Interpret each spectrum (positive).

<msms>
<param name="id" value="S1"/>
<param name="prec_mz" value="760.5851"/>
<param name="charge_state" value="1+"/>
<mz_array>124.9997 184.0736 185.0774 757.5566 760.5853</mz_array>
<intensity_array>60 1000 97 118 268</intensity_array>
<ion>"C2H6O4P+" "C5H15NO4P+" "" "" "C42H83NO8P+ precursor"</ion>
</msms>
Lipid: PC 34:1 (C42H82NO8P, [M+H]+). tR 9.6 min.

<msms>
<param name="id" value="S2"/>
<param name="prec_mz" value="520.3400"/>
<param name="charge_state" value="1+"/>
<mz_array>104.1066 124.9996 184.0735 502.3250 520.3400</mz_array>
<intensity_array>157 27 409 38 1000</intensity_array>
<ion>"C5H14NO+" "C2H6O4P+" "C5H15NO4P+" "" "C26H51NO7P+ precursor"</ion>
</msms>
Lipid: LPC 18:2 (C26H50NO7P, [M+H]+). tR 7.0 min.

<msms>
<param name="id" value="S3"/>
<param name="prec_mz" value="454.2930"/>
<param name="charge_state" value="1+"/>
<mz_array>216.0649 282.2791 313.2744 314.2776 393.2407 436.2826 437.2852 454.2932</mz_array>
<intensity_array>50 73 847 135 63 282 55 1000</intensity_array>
<ion>"" "C18H36NO+" "" "" "" "C21H43NO6P+" "" "C21H45NO7P+ precursor"</ion>
</msms>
Lipid: LPE 16:0 (C21H44NO7P, [M+H]+). The spectrum gives chain length, not branching or attachment site. tR 7.2 min.

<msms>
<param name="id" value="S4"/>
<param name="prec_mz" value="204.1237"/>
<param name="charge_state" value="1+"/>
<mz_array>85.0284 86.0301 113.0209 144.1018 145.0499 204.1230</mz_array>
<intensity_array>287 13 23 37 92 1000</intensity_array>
<ion>"C4H5O2+" "" "" "C7H14NO2+" "C6H9O4+" "C9H18NO4+ precursor"</ion>
</msms>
Ion formula C9H18NO4+; adduct and structure open. Confidence 1.00. tR 0.3 min.

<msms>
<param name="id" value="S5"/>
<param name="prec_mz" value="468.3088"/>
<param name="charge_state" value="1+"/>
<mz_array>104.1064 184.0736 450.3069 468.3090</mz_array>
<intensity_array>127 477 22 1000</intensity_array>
<ion>"C5H14NO+" "C5H15NO4P+" "" "C22H47NO7P+ precursor"</ion>
</msms>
lysophosphatidylcholine; LPC 14:0; C22H46NO7P; [M+H]+. tR 6.3 min.

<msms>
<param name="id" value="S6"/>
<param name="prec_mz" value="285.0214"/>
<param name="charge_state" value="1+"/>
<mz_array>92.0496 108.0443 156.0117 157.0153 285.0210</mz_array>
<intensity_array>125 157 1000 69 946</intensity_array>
<ion>"C6H6N+ from *c1ccc(N)cc1" "C6H6NO+" "C6H6NO2S+ from *S(=O)(=O)c1ccc(N)cc1" "" "C10H10ClN4O2S+ precursor"</ion>
</msms>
Best structure, with high confidence: Sulfachloropyridazine, Nc1ccc(S(=O)(=O)Nc2ccc(Cl)nn2)cc1 (C10H9ClN4O2S, [M+H]+). Likely class: Benzene and substituted derivatives. Confidence 0.91. tR 2.4 min.
Structure candidates for C10H9ClN4O2S [M+H]+, most likely first: Sulfachloropyridazine, Nc1ccc(S(=O)(=O)Nc2ccc(Cl)nn2)cc1, p=91% | Sulfaclozine, Nc1ccc(S(=O)(=O)Nc2cncc(Cl)n2)cc1, p=4% | something else, p=5%

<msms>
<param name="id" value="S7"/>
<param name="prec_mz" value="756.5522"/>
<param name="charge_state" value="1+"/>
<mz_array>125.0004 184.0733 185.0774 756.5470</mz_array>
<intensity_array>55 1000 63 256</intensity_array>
<ion>"C2H6O4P+" "C5H15NO4P+" "" "C42H79NO8P+ precursor"</ion>
</msms>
Level 3: PC 34:3 | C42H78NO8P | [M+H]+. tR 9.2 min.

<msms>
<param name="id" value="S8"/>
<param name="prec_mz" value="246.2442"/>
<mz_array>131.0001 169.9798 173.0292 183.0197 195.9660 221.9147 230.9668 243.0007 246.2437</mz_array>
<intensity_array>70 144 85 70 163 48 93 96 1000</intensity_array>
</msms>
Not annotated. tR 4.3 min.

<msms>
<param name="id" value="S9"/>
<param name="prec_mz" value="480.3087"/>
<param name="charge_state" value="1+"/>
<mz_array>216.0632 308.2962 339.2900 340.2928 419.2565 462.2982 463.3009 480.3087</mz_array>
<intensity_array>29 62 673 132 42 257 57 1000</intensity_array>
<ion>"C5H15NO6P+" "" "" "" "" "C23H45NO6P+" "" "C23H47NO7P+ precursor"</ion>
</msms>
[M+H]+ of LPE 18:1, C23H46NO7P (rule-based lipid annotation). tR 7.4 min.

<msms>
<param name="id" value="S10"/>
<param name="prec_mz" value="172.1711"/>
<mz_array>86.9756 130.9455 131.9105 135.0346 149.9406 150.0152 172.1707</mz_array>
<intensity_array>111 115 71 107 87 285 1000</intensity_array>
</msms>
Unassigned. tR 7.0 min.

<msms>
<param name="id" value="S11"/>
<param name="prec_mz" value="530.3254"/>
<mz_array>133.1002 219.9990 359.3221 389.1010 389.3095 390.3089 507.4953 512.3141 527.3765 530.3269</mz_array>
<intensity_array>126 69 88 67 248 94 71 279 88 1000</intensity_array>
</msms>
Unknown. tR 7.6 min.

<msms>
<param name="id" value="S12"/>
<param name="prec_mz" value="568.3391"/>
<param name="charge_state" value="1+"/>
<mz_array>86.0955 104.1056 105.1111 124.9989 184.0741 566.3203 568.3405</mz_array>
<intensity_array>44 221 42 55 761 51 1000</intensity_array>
<ion>"C5H12N+" "" "" "C2H6O4P+" "" "" "C30H51NO7P+ precursor"</ion>
</msms>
[M+H]+ of LPC 22:6, C30H50NO7P (rule-based lipid annotation). tR 7.0 min.

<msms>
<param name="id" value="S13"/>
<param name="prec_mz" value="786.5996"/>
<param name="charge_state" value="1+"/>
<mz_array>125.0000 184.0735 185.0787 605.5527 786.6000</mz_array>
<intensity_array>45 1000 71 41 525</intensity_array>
<ion>"C2H6O4P+" "C5H15NO4P+" "" "" "C44H85NO8P+ precursor"</ion>
</msms>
phosphatidylcholine; PC 36:2; C44H84NO8P; [M+H]+. Only the total of carbons and double bonds is known. tR 10.1 min.

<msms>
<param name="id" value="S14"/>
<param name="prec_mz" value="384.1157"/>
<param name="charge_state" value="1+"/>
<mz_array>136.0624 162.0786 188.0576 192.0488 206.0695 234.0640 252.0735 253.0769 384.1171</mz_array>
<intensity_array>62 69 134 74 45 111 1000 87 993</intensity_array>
<ion>"C5H6N5+ protonated adenine" "" "C10H8N2O2+•" "" "" "C11H10N2O4+•" "C11H12N2O5+•" "" "C14H18N5O8+ precursor"</ion>
</msms>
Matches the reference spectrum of S-N6-succinyladenosine. Formula C14H17N5O8, ion [M+H]+, structure O=C(O)CC(Nc1ncnc2c1ncn2C1OC(CO)C(O)C1O)C(=O)O. (Nucleosides, nucleotides, and analogues / Purine nucleosides). tR 1.3 min.

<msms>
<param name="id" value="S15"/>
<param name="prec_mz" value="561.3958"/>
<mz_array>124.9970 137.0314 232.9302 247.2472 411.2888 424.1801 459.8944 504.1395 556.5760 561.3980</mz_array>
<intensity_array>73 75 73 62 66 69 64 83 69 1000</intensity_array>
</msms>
Not annotated. tR 8.2 min.

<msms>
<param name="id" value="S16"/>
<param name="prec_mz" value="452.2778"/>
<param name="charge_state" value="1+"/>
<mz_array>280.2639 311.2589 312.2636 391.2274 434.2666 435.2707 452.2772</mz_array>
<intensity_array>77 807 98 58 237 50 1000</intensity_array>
<ion>"C18H34NO+" "" "" "" "C21H41NO6P+" "" "C21H43NO7P+ precursor"</ion>
</msms>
Lipid: LPE 16:1 (C21H42NO7P, [M+H]+). tR 6.6 min.

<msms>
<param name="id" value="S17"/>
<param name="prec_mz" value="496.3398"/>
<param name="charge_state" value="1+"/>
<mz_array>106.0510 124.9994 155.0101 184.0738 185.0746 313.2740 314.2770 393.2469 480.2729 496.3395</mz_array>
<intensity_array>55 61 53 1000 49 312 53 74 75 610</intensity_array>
<ion>"" "C2H6O4P+" "C3H8O5P+" "C5H15NO4P+" "" "C19H37O3+" "" "" "" "C24H51NO7P+ precursor"</ion>
</msms>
Level 3: LPC 16:0 | C24H50NO7P | [M+H]+. tR 7.1 min.

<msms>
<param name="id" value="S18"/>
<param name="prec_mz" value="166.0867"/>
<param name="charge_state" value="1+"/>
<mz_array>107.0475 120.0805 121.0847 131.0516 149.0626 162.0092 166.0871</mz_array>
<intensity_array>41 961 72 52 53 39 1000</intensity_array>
<ion>"" "C8H10N+" "" "" "" "" "C9H12NO2+ precursor"</ion>
</msms>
C9H11NO2, seen as [M+H]+. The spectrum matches Phenylalanine, NC(Cc1ccccc1)C(=O)O (MSI level 2). Belongs to Carboxylic acids and derivatives. tR 1.2 min.

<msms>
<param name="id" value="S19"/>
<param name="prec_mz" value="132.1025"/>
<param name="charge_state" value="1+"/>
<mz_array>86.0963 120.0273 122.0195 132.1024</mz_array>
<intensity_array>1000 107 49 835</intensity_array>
<ion>"C5H12N+" "" "" "C6H14NO2+ precursor"</ion>
</msms>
Likely formula C6H13NO2 ([M+H]+, ion C6H14NO2+). Likely class: Carboxylic acids and derivatives. Confidence 0.99. tR 0.6 min.
Structure candidates for C6H13NO2 [M+H]+, most likely first: Leucine, CC(C)CC(N)C(=O)O, p=30% | Isoleucine, CCC(C)C(N)C(=O)O, p=6% | something else, p=64%

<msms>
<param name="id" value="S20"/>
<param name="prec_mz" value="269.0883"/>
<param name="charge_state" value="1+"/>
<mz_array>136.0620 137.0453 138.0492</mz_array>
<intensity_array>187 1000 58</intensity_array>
<ion>"C7H8N2O+•" "C5H5N4O+ from *n1cnc2c(=O)nc[nH]c21" ""</ion>
</msms>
Best structure, with high confidence: Inosine, O=c1nc[nH]c2c1ncn2C1OC(CO)C(O)C1O (C10H12N4O5, [M+H]+). Likely class: Purine nucleosides. Confidence 0.91. tR 1.0 min.
Structure candidates for C10H12N4O5 [M+H]+, most likely first: Inosine, O=c1nc[nH]c2c1ncn2C1OC(CO)C(O)C1O, p=91% | something else, p=9%

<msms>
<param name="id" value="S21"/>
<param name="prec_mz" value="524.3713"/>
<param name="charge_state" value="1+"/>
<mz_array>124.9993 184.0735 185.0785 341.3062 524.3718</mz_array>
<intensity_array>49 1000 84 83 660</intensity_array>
<ion>"C2H6O4P+" "C5H15NO4P+" "" "" "C26H55NO7P+ precursor"</ion>
</msms>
Ion formula C26H55NO7P+; adduct and structure open. Likely class: Glycerophospholipids. Confidence 1.00. tR 8.0 min.

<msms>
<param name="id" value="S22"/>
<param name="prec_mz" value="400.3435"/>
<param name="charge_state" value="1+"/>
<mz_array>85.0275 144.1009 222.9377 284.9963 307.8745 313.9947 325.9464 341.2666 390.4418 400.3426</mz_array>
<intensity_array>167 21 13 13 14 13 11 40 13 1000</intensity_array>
<ion>"C4H5O2+" "C7H14NO2+" "" "" "" "" "" "" "" "C23H46NO4+ precursor"</ion>
</msms>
Lipid: CAR 16:0 (C23H45NO4, [M+H]+). Branching and the place of the chain on the backbone are not determined. tR 7.7 min.

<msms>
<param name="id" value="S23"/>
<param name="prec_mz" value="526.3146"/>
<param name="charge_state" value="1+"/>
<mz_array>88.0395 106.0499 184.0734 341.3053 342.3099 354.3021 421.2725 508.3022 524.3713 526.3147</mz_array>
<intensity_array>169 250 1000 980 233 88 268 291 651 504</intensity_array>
<ion>"C3H6NO2+" "C3H8NO3+" "C5H15NO4P+" "C21H41O3+" "" "" "" "C24H47NO8P+" "" "C24H49NO9P+ precursor"</ion>
</msms>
Lipid LPS 18:0 (C24H48NO9P, [M+H]+); chains and positions are not fixed. Confidence 0.95. tR 8.0 min.

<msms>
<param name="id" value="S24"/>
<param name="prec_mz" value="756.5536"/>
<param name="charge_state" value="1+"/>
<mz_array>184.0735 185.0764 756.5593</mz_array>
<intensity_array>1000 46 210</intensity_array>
<ion>"C5H15NO4P+" "" "C42H79NO8P+ precursor"</ion>
</msms>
Fragments are those of a phosphatidylcholine. Mass fits PC 34:3, C42H78NO8P, as [M+H]+. tR 9.8 min.

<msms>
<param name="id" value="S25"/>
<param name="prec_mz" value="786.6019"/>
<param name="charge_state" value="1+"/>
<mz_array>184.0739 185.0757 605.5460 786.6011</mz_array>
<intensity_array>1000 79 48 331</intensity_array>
<ion>"C5H15NO4P+" "" "" "C44H85NO8P+ precursor"</ion>
</msms>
phosphatidylcholine; PC 36:2; C44H84NO8P; [M+H]+. Only the total of carbons and double bonds is known. tR 9.5 min.

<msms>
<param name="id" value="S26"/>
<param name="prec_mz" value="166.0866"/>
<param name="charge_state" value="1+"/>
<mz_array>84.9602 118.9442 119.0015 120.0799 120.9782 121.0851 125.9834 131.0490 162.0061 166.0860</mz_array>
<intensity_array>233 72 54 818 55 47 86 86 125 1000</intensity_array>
<ion>"" "" "" "C8H10N+ phenylalanine immonium" "" "" "" "C9H7O+" "" "C9H12NO2+ precursor"</ion>
</msms>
Best structure, with high confidence: Phenylalanine, NC(Cc1ccccc1)C(=O)O (C9H11NO2, [M+H]+). Likely class: Carboxylic acids and derivatives. Confidence 0.95. tR 0.5 min.
Structure candidates for C9H11NO2 [M+H]+, most likely first: Phenylalanine, NC(Cc1ccccc1)C(=O)O, p=95% | something else, p=5%

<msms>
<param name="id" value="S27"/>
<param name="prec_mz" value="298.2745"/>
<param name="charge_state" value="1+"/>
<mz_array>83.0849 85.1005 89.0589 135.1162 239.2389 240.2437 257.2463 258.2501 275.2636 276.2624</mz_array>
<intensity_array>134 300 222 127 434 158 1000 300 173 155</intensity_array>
<ion>"C6H11+" "C6H13+" "" "C10H15+" "" "" "C16H33O2+" "" "" ""</ion>
</msms>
Ion formula C18H36NO2+; adduct and structure open. Confidence 0.99. tR 10.0 min.

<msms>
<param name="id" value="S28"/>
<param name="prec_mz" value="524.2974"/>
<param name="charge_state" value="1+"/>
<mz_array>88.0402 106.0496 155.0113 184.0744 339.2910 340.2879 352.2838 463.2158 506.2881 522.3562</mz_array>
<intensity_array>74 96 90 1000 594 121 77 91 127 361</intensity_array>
<ion>"" "C3H8NO3+" "" "C12H10NO+" "" "" "C21H38NO3+" "" "C24H45NO8P+" ""</ion>
</msms>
Likely formula C24H46NO9P ([M+H]+, ion C24H47NO9P+). Likely class: Glycerophospholipids. Confidence 0.97. tR 7.4 min.

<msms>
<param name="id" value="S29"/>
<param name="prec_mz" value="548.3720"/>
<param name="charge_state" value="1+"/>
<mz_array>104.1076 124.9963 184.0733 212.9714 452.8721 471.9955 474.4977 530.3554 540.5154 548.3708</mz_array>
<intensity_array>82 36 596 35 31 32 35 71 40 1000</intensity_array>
<ion>"C5H14NO+" "" "C5H15NO4P+" "" "" "" "" "" "" "C28H55NO7P+ precursor"</ion>
</msms>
Fragments are those of a lysophosphatidylcholine. Mass fits LPC 20:2, C28H54NO7P, as [M+H]+. tR 7.8 min.

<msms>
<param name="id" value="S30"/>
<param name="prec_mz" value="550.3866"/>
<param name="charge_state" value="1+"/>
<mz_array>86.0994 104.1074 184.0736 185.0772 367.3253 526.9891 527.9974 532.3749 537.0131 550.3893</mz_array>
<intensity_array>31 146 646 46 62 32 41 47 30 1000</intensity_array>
<ion>"" "C5H14NO+" "C5H15NO4P+" "" "" "" "" "C28H55NO6P+" "" "C28H57NO7P+ precursor"</ion>
</msms>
lysophosphatidylcholine; LPC 20:1; C28H56NO7P; [M+H]+. tR 8.4 min.

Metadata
Organism: Mus musculus
Instrument: maXis
Run details: treatment: Streptococcus with saline; material: fetal intestine
Dataset: CalTech murine model autism study
